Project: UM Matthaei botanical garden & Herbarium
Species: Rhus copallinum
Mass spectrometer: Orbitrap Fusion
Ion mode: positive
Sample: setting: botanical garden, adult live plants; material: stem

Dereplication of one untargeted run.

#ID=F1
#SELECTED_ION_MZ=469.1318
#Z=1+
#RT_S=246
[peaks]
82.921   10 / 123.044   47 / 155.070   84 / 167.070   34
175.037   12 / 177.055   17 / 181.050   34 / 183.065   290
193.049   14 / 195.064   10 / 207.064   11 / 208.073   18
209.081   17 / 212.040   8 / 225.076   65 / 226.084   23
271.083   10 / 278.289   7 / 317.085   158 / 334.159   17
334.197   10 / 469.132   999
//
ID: Ion C19H26NaO12+, likely [M+Na]+ of C19H26O12; structure open. (p = 0.97).
Peaks:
469.132 C19H26NaO12+ precursor
317.085 C11H18NaO9+
225.076 C11H13O5+
209.081 C11H13O4+
193.049 C10H9O4+
183.065 C9H11O4+
181.050 C9H9O4+
177.055 C10H9O3+
175.037 C8H8NaO3+
167.070 C9H11O3+
155.070 C8H11O3+
123.044 C7H7O2+

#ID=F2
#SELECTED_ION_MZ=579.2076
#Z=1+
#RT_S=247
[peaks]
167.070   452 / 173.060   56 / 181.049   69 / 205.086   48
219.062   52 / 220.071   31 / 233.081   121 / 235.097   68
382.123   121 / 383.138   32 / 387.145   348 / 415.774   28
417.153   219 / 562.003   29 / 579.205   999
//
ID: The ion is C28H35O13+. Class: Lignan glycosides. (p = 1.00).
Candidates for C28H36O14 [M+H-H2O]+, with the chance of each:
COc1cc(C2OCC3(OC4OC(CO)C(O)C(O)C4O)C(c4cc(OC)c(O)c(OC)c4)OCC23)cc(OC)c1O, p=0.15
not listed, p=0.85
Peaks:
579.205 C28H35O13+ precursor
417.153 C22H25O8+
387.145 C21H23O7+
235.097 C13H15O4+
233.081 C13H13O4+
205.086 C12H13O3+
181.049 C9H9O4+
173.060 C11H9O2+
167.070 C9H11O3+

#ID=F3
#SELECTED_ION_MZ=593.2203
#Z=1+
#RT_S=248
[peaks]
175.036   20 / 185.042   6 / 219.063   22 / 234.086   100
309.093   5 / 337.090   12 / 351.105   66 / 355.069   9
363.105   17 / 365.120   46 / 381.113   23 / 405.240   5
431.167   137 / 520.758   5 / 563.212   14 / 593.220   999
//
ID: Ion C27H38NaO13+, likely [M+Na]+ of C27H38O13; structure open. (p = 0.99).
Candidates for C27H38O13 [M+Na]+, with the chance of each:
COc1cc(C(O)C(CO)Oc2c(OC)cc(CCCO)cc2OC)ccc1OC1OC(CO)C(O)C(O)C1O, p=0.43
not listed, p=0.57
Peaks:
593.220 C27H38NaO13+ precursor
563.212 C26H36NaO12+
431.167 C21H28NaO8+
365.120 C16H22NaO8+
363.105 C16H20NaO8+
351.105 C15H20NaO8+
337.090 C14H18NaO8+
234.086 C11H15NaO4+•
219.063 C10H12NaO4+
185.042 C6H10NaO5+
175.036 C8H8NaO3+

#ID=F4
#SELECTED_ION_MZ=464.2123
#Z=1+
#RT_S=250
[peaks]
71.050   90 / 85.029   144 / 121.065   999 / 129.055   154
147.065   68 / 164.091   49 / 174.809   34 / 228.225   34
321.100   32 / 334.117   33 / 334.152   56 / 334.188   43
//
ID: Ion C20H34NO11+, likely [M+NH4]+ of C20H30O11; structure open. (p = 0.98).
Candidates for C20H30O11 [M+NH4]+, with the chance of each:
COc1ccccc1COC1OC(COC2OC(C)C(O)C(O)C2O)C(O)C(O)C1O (in silico), p=0.07
CC1OC(OCC2OC(Oc3ccc(CCO)cc3)C(O)C(O)C2O)C(O)C(O)C1O, p=0.06
not listed, p=0.87
Peaks:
334.188 C15H28NO7+
164.091 C6H14NO4+
147.065 C6H11O4+
129.055 C6H9O3+
121.065 C8H9O+
85.029 C4H5O2+
71.050 C4H7O+

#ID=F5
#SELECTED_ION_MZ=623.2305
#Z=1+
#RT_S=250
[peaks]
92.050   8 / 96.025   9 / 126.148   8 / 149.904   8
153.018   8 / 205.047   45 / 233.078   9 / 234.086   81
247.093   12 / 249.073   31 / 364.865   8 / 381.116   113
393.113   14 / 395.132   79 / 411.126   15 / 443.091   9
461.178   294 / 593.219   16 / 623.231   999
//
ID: Ion C28H40NaO14+, likely [M+Na]+ of C28H40O14; structure open. Class: Lignan glycosides. (p = 0.99).
Candidates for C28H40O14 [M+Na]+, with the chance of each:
COc1cc(CCCO)cc(OC)c1OC(CO)C(O)c1cc(OC)c(OC2OC(CO)C(O)C(O)C2O)c(OC)c1 (in silico), p=0.16
not listed, p=0.84
Peaks:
623.231 C28H40NaO14+ precursor
593.219 C27H38NaO13+
461.178 C22H30NaO9+
411.126 C17H24NaO10+
395.132 C17H24NaO9+
381.116 C16H22NaO9+
249.073 C11H14NaO5+
247.093 C12H16NaO4+
234.086 C11H15NaO4+•
205.047 C9H10NaO4+

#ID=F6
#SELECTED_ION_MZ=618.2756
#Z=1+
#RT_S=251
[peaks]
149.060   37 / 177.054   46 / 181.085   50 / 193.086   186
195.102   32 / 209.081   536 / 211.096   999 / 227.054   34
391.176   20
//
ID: Ion C28H44NO14+, likely [M+NH4]+ of C28H40O14; structure open. Class: Lignan glycosides. (p = 1.00).
Candidates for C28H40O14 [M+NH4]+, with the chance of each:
COc1cc(C(OC2OC(CO)C(O)C(O)C2O)C(CO)Oc2c(OC)cc(CCCO)cc2OC)cc(OC)c1O (in silico), p=0.06
COc1cc(CCCO)cc(OC)c1OC(CO)C(O)c1cc(OC)c(OC2OC(CO)C(O)C(O)C2O)c(OC)c1 (in silico), p=0.04
COc1cc(C(O)C(COC2OC(CO)C(O)C(O)C2O)Oc2c(OC)cc(CCCO)cc2OC)cc(OC)c1O (in silico), p=0.03
not listed, p=0.87
Peaks:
211.096 C11H15O4+
209.081 C11H13O4+
193.086 C11H13O3+
181.085 C10H13O3+
177.054 C10H9O3+

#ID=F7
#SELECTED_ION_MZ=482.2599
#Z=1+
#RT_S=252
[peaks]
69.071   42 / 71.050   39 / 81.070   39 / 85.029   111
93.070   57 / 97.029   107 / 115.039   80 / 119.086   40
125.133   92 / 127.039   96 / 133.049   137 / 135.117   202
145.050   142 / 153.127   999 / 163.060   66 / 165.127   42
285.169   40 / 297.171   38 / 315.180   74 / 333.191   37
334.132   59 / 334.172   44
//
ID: Ion C21H40NO11+, likely [M+NH4]+ of C21H36O11; structure open. (p = 0.97).
Peaks:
315.180 C16H27O6+
285.169 C15H25O5+
165.127 C11H17O+
163.060 C6H11O5+
153.127 C10H17O+
145.050 C6H9O4+
135.117 C10H15+
133.049 C5H9O4+
127.039 C6H7O3+
125.133 C9H17+
119.086 C9H11+
115.039 C5H7O3+
97.029 C5H5O2+
93.070 C7H9+
85.029 C4H5O2+
69.071 C5H9+

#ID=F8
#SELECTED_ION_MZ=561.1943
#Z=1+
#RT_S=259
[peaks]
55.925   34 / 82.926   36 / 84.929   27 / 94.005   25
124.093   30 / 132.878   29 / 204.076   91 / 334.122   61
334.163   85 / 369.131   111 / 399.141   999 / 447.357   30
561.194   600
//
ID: Ion C26H34NaO12+, likely [M+Na]+ of C26H34O12; structure open. (p = 0.97).
Candidates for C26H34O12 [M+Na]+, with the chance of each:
COc1cc(CCCO)ccc1OC(CO)C(=O)c1ccc(OC2OC(CO)C(O)C(O)C2O)c(OC)c1 (in silico), p=0.14
not listed, p=0.86
Peaks:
561.194 C26H34NaO12+ precursor
399.141 C20H24NaO7+
369.131 C19H22NaO6+

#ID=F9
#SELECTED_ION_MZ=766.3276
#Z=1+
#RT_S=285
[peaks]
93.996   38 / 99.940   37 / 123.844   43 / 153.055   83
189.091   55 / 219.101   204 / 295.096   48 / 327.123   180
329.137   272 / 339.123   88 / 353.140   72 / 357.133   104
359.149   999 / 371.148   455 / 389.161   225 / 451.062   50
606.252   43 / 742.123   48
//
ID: Ion C37H52NO16+, likely [M+NH4]+ of C37H48O16; structure open. (p = 0.97).
Peaks:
389.161 C21H25O7+
371.148 C21H23O6+
359.149 C20H23O6+
357.133 C20H21O6+
353.140 C21H21O5+
339.123 C20H19O5+
329.137 C19H21O5+
327.123 C19H19O5+
295.096 C18H15O4+
219.101 C13H15O3+
189.091 C12H13O2+
153.055 C8H9O3+

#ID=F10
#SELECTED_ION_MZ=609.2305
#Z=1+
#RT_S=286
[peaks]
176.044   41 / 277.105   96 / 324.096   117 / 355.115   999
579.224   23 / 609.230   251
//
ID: Ion C31H38NaO11+, likely [M+Na]+ of C31H38O11; structure open. (p = 0.97).
Peaks:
609.230 C31H38NaO11+ precursor
355.115 C18H20NaO6+
324.096 C17H17NaO5+•
277.105 C13H18NaO5+

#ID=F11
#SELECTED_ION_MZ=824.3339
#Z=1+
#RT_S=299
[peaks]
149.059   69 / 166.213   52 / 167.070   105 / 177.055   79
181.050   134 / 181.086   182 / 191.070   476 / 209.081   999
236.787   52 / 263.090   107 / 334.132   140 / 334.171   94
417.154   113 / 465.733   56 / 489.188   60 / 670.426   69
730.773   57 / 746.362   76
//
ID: Ion C39H54NO18+, likely [M+NH4]+ of C39H50O18; structure open. Class: Lignan glycosides. (p = 0.94).
Candidates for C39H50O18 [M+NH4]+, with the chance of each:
COc1cc(C2OCC3C(c4cc(OC)c(OC(CO)C(O)c5cc(OC)c(OC6OC(CO)C(O)C(O)C6O)c(OC)c5)c(OC)c4)OCC23)cc(OC)c1O, p=0.09
COc1cc(C(O)C(CO)Oc2c(OC)cc(C3OCC4C(c5cc(OC)c(OC6OC(CO)C(O)C(O)C6O)c(OC)c5)OCC34)cc2OC)cc(OC)c1O, p=0.07
not listed, p=0.84
Peaks:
417.154 C22H25O8+
263.090 C14H15O5+
209.081 C11H13O4+
191.070 C11H11O3+
181.086 C10H13O3+
181.050 C9H9O4+
177.055 C10H9O3+
167.070 C9H11O3+
149.059 C9H9O2+

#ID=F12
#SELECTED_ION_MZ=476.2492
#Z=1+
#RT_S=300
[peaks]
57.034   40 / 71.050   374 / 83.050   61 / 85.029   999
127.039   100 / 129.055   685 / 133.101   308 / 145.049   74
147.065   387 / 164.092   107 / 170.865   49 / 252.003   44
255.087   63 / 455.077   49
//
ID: Ion C22H38NO10+, likely [M+NH4]+ of C22H34O10; structure open. (p = 1.00).
Peaks:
255.087 C12H15O6+
164.092 C6H14NO4+
147.065 C6H11O4+
145.049 C6H9O4+
133.101 C10H13+
129.055 C6H9O3+
127.039 C6H7O3+
85.029 C4H5O2+
83.050 C5H7O+
71.050 C4H7O+
57.034 C3H5O+

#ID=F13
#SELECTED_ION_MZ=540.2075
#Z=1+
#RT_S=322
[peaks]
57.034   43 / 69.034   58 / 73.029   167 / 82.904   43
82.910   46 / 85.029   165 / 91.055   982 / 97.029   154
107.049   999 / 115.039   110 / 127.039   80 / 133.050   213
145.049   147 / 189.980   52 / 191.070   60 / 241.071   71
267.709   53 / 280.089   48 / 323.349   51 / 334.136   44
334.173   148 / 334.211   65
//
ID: Ion C25H34NO12+, likely [M+NH4]+ of C25H30O12; structure open. (p = 0.98).
Peaks:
334.136 C10H24NO11+
241.071 C11H13O6+
191.070 C11H11O3+
145.049 C6H9O4+
133.050 C5H9O4+
127.039 C6H7O3+
115.039 C5H7O3+
107.049 C7H7O+
97.029 C5H5O2+
91.055 C7H7+
85.029 C4H5O2+
73.029 C3H5O2+
69.034 C4H5O+
57.034 C3H5O+

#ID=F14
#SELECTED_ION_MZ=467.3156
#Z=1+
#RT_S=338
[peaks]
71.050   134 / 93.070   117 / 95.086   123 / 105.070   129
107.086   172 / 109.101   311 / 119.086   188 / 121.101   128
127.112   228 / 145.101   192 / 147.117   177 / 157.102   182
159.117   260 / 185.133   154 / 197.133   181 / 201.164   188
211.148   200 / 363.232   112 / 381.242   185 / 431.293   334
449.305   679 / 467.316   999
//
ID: The ion is C30H43O4+. (p = 0.99).
Peaks:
467.316 C30H43O4+ precursor
449.305 C30H41O3+
431.293 C30H39O2+
381.242 C25H33O3+
363.232 C25H31O2+
211.148 C16H19+
201.164 C15H21+
197.133 C15H17+
185.133 C14H17+
159.117 C12H15+
157.102 C12H13+
147.117 C11H15+
145.101 C11H13+
127.112 C8H15O+
121.101 C9H13+
119.086 C9H11+
109.101 C8H13+
107.086 C8H11+
105.070 C8H9+
95.086 C7H11+
93.070 C7H9+
71.050 C4H7O+

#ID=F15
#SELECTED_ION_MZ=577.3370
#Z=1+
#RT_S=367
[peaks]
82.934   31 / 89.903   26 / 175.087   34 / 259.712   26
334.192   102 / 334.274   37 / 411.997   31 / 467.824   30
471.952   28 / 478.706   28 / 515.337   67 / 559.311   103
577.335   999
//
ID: Unassigned.

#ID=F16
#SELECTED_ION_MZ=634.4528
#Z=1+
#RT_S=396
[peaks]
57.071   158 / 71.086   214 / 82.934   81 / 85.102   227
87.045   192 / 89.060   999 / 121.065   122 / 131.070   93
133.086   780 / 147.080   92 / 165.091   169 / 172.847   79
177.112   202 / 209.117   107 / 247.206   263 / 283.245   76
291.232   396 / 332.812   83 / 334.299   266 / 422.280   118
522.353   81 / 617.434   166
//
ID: C33H60O10, [M+NH4]+: Nonoxynol-9 or an isomer (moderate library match). CCCCCCCCCc1ccc(OCCOCCOCCOCCOCCOCCOCCOCCOCCO)cc1.
Peaks:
291.232 C19H31O2+
247.206 C17H27O+
209.117 C12H17O3+
177.112 C8H17O4+
165.091 C10H13O2+
147.080 C10H11O+
133.086 C6H13O3+
131.070 C6H11O3+
121.065 C8H9O+
89.060 C4H9O2+
87.045 C4H7O2+
85.102 C6H13+
71.086 C5H11+
57.071 C4H9+

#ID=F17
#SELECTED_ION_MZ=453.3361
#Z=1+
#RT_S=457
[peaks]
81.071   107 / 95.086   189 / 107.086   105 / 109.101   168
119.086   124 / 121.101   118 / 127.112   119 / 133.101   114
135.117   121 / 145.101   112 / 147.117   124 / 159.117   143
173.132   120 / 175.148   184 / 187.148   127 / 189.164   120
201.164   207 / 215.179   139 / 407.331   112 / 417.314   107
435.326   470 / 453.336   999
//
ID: The ion is C30H45O3+. (p = 1.00).
Peaks:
453.336 C30H45O3+ precursor
435.326 C30H43O2+
417.314 C30H41O+
407.331 C29H43O+
215.179 C16H23+
201.164 C15H21+
189.164 C14H21+
187.148 C14H19+
175.148 C13H19+
173.132 C13H17+
159.117 C12H15+
147.117 C11H15+
145.101 C11H13+
135.117 C10H15+
133.101 C10H13+
127.112 C8H15O+
121.101 C9H13+
119.086 C9H11+
109.101 C8H13+
107.086 C8H11+
95.086 C7H11+
81.071 C6H9+

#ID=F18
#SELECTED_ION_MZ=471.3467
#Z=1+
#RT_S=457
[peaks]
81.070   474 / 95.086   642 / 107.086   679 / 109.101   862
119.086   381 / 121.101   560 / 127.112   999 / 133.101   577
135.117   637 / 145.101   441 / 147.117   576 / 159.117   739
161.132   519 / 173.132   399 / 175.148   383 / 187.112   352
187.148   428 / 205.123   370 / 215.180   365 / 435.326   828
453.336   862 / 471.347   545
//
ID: The ion is C30H47O4+. (p = 0.99).
Peaks:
471.347 C30H47O4+ precursor
453.336 C30H45O3+
435.326 C30H43O2+
215.180 C16H23+
205.123 C13H17O2+
187.148 C14H19+
187.112 C13H15O+
175.148 C13H19+
173.132 C13H17+
161.132 C12H17+
159.117 C12H15+
147.117 C11H15+
145.101 C11H13+
135.117 C10H15+
133.101 C10H13+
127.112 C8H15O+
121.101 C9H13+
119.086 C9H11+
109.101 C8H13+
107.086 C8H11+
95.086 C7H11+
81.070 C6H9+

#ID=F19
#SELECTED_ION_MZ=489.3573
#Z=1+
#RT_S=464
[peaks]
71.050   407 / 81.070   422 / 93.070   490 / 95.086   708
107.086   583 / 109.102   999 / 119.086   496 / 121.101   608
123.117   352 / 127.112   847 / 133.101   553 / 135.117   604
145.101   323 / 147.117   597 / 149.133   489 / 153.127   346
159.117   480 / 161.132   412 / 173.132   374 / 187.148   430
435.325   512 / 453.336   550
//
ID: The ion is C30H49O5+. (p = 1.00).
Peaks:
453.336 C30H45O3+
435.325 C30H43O2+
187.148 C14H19+
173.132 C13H17+
161.132 C12H17+
159.117 C12H15+
153.127 C10H17O+
149.133 C11H17+
147.117 C11H15+
145.101 C11H13+
135.117 C10H15+
133.101 C10H13+
127.112 C8H15O+
123.117 C9H15+
121.101 C9H13+
119.086 C9H11+
109.102 C8H13+
107.086 C8H11+
95.086 C7H11+
93.070 C7H9+
81.070 C6H9+
71.050 C4H7O+

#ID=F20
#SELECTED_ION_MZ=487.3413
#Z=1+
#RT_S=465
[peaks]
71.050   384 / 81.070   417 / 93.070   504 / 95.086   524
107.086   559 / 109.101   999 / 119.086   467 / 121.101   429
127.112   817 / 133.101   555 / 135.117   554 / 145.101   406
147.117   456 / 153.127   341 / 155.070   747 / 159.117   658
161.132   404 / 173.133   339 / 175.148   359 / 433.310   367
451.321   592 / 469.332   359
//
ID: Ion C30H47O5+, likely [M+H]+ of C30H46O5; structure open. (p = 0.72).
Peaks:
469.332 C30H45O4+
451.321 C30H43O3+
433.310 C30H41O2+
175.148 C13H19+
173.133 C13H17+
161.132 C12H17+
159.117 C12H15+
155.070 C8H11O3+
153.127 C10H17O+
147.117 C11H15+
145.101 C11H13+
135.117 C10H15+
133.101 C10H13+
127.112 C8H15O+
121.101 C9H13+
119.086 C9H11+
109.101 C8H13+
107.086 C8H11+
95.086 C7H11+
93.070 C7H9+
81.070 C6H9+
71.050 C4H7O+

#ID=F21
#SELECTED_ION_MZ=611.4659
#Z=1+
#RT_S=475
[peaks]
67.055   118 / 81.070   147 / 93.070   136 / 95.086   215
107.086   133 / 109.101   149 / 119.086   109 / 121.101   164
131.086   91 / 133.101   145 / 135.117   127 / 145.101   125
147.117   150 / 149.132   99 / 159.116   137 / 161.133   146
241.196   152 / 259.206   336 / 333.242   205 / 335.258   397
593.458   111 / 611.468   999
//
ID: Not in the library, but it fragments like DG 36:6 offset by -2.0157 = -H2. That gives C39H62O5 ([M+H]+). Reads as two fewer hydrogens (one more ring or double bond). The link is tentative.
Peaks:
611.468 C39H63O5+ precursor
335.258 C21H35O3+
333.242 C21H33O3+
259.206 C18H27O+
161.133 C12H17+
159.116 C12H15+
149.132 C11H17+
147.117 C11H15+
145.101 C11H13+
135.117 C10H15+
133.101 C10H13+
131.086 C10H11+
121.101 C9H13+
119.086 C9H11+
109.101 C8H13+
107.086 C8H11+
95.086 C7H11+
93.070 C7H9+
81.070 C6H9+
67.055 C5H7+

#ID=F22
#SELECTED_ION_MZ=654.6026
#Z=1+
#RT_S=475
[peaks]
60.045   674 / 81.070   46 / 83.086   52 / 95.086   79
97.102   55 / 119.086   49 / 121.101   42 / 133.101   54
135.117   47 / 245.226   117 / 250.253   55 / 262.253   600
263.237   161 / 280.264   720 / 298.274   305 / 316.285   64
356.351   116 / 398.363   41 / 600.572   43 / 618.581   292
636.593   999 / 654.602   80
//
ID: Ion C40H80NO5+, likely [M+H]+ of C40H79NO5; structure open. (p = 1.00).
Peaks:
654.602 C40H80NO5+ precursor
636.593 C40H78NO4+
618.581 C40H76NO3+
600.572 C40H74NO2+
398.363 C24H48NO3+
356.351 C22H46NO2+
316.285 C18H38NO3+
298.274 C18H36NO2+
280.264 C18H34NO+
263.237 C18H31O+
262.253 C18H32N+
250.253 C17H32N+
245.226 C18H29+
135.117 C10H15+
133.101 C10H13+
121.101 C9H13+
119.086 C9H11+
97.102 C7H13+
95.086 C7H11+
83.086 C6H11+
81.070 C6H9+
60.045 C2H6NO+

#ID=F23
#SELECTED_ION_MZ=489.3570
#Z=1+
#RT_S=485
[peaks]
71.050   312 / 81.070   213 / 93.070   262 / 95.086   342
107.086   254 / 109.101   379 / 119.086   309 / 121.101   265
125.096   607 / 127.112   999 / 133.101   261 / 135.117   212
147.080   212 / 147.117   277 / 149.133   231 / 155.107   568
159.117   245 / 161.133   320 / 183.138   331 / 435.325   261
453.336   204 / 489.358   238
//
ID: The ion is C30H49O5+. (p = 1.00).
Peaks:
489.358 C30H49O5+ precursor
453.336 C30H45O3+
435.325 C30H43O2+
183.138 C11H19O2+
161.133 C12H17+
159.117 C12H15+
155.107 C9H15O2+
149.133 C11H17+
147.117 C11H15+
147.080 C10H11O+
135.117 C10H15+
133.101 C10H13+
127.112 C8H15O+
125.096 C8H13O+
121.101 C9H13+
119.086 C9H11+
109.101 C8H13+
107.086 C8H11+
95.086 C7H11+
93.070 C7H9+
81.070 C6H9+
71.050 C4H7O+

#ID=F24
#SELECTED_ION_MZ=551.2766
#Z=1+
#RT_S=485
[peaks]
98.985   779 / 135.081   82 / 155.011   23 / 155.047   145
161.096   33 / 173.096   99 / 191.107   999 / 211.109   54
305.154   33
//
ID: Ion C29H44O8P+, likely [M+H]+ of C29H43O8P; structure open. (p = 0.91).
Candidates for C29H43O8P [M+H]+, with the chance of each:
CCCCOP(=O)(OCCCC)OCC(O)COc1ccc(C(C)(C)c2ccc(OCC3CO3)cc2)cc1 (in silico), p=0.20
not listed, p=0.80
Peaks:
211.109 C8H20O4P+
191.107 C12H15O2+
173.096 C12H13O+
155.047 C4H12O4P+
135.081 C9H11O+
98.985 H4O4P+

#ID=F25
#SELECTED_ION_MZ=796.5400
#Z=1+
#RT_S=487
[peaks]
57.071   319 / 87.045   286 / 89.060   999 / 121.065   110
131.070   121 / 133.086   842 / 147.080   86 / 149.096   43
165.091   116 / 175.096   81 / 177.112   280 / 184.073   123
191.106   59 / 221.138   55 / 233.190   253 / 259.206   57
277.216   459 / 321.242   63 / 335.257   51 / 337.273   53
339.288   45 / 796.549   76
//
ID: Ion C40H78NO14+, likely [M+NH4]+ of C40H74O14; structure open. Class: Benzene and substituted derivatives. (p = 0.98).
Candidates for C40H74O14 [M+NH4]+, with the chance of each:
Triton X-100.13, CC(C)(C)CC(C)(C)c1ccc(OCCOCCOCCOCCOCCOCCOCCOCCOCCOCCOCCOCCOCCO)cc1, p=0.48
CCCCCCCCc1ccc(OCCOCCOCCOCCOCCOCCOCCOCCOCCOCCOCCOCCOCCO)cc1, p=0.15
not listed, p=0.37
Peaks:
796.549 C40H78NO14+ precursor
339.288 C21H39O3+
337.273 C21H37O3+
335.257 C21H35O3+
321.242 C20H33O3+
277.216 C18H29O2+
259.206 C18H27O+
233.190 C16H25O+
221.138 C10H21O5+
191.106 C12H15O2+
184.073 C9H12O4+•
177.112 C8H17O4+
175.096 C8H15O4+
165.091 C10H13O2+
149.096 C10H13O+
147.080 C10H11O+
133.086 C6H13O3+
131.070 C6H11O3+
121.065 C8H9O+
89.060 C4H9O2+
87.045 C4H7O2+
57.071 C4H9+
